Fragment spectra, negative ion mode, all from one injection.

{"id": "F1", "precursor": 207.1026, "charge": "1-", "ce": 40, "peak_mz": [61.988, 85.066, 91.020, 93.034, 137.024, 171.202, 171.219, 207.102], "relInt": [27, 21, 10, 100, 100, 8, 9, 95], "ann": ["", "C5H9O- (C7H6O2 lost)", "", "C6H5O- (C6H10O2 lost)", "C7H5O3- (C5H10 lost)", "", "", "C12H15O3- (precursor)"]}
Annotation: Composition C12H15O3-; not identified further. Class: Benzene and substituted derivatives. Estimated probability 1.00. Elutes at 22.0 min.

{"id": "F2", "precursor": 196.0251, "charge": "1-", "ce": 40, "peak_mz": [107.014, 116.928, 117.929, 125.024, 135.009, 137.020, 153.020, 160.892, 177.895, 178.902, 181.002, 191.086, 196.025], "relInt": [6, 6, 6, 7, 29, 4, 10, 6, 85, 9, 100, 3, 38], "ann": ["", "", "", "C6H5O3- (C2HNO2 lost)", "", "", "C7H5O4- (HNCO lost)", "", "", "", "", "", "C8H6NO5- (precursor)"]}
Annotation: C8H6NO5-; most likely C8H7NO5 as [M-H]-. No structure assigned. Class: Benzene and substituted derivatives. Estimated probability 1.00. Elutes at 22.1 min.
Ranked candidates for C8H7NO5 [M-H]-: 60% 5-Nitrovanillin, COc1cc(C=O)cc([N+](=O)[O-])c1O; 3% (4-hydroxy-3-methoxyphenyl)-nitromethanone, COc1cc(C(=O)[N+](=O)[O-])ccc1O; 37% none of these

{"id": "F3", "precursor": 135.0450, "charge": "1-", "ce": 40, "peak_mz": [61.985, 76.014, 93.034, 107.050, 108.113, 135.045], "relInt": [34, 31, 52, 83, 31, 100], "ann": ["", "", "C6H5O- (C2H2O lost)", "C7H7O- (CO lost)", "", "C8H7O2- (precursor)"]}
Annotation: C8H7O2-; most likely C8H8O2 as [M-H]-. No structure assigned. Estimated probability 0.92. Elutes at 22.1 min.
Ranked candidates for C8H8O2 [M-H]-: 48% Phenylacetic acid, O=C(O)Cc1ccccc1; 6% 2'-Hydroxyacetophenone, CC(=O)c1ccccc1O; 46% none of these

{"id": "F4", "precursor": 171.1390, "charge": "1-", "ce": 40, "peak_mz": [59.013, 96.960, 109.066, 127.076, 127.113, 134.104, 171.139], "relInt": [1, 4, 1, 4, 2, 1, 100], "ann": ["C2H3O2- (C8H16 lost)", "", "C7H9O- (C3H10O lost)", "C7H11O2- (C3H8 lost)", "C8H15O- (C2H4O lost)", "", "C10H19O2- (precursor)"]}
Annotation: C10H19O2-; most likely C10H20O2 as [M-H]-. No structure assigned. Estimated probability 0.98. Elutes at 22.1 min.

{"id": "F5", "precursor": 169.0869, "charge": "1-", "ce": 40, "peak_mz": [57.034, 125.097, 169.086], "relInt": [6, 100, 11], "ann": ["C3H5O- (C6H8O2 lost)", "C8H13O- (CO2 lost)", "C9H13O3- (precursor)"]}
Annotation: C9H13O3-; most likely C9H14O3 as [M-H]-. No structure assigned. Estimated probability 0.99. Elutes at 22.1 min.
Ranked candidates for C9H14O3 [M-H]-: 6% 1,2,2-trimethyl-4-oxocyclopentane-1-carboxylic acid, CC1(C)CC(=O)CC1(C)C(=O)O; 6% CC(=O)C1CC(C(=O)O)C1(C)C; 3% 2,2-dimethyl-4-oxocyclohexane-1-carboxylic acid, CC1(C)CC(=O)CCC1C(=O)O; 85% none of these

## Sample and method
Instrument: Thermo Q Exactive HF-X Orbitrap
Preparation in this study: Serum extracted with 10 volumes ice-cold 80% methanol with 13C6-hippuric acid internal standard; HILIC (SeQuant ZIC-pHILIC) LC-MS on Q Exactive HF-X, full MS with polarity switching; pooled QC with data-dependent MS/MS.
Method: negative ion data-dependent MS/MS
Run type: pooled QC
Sample: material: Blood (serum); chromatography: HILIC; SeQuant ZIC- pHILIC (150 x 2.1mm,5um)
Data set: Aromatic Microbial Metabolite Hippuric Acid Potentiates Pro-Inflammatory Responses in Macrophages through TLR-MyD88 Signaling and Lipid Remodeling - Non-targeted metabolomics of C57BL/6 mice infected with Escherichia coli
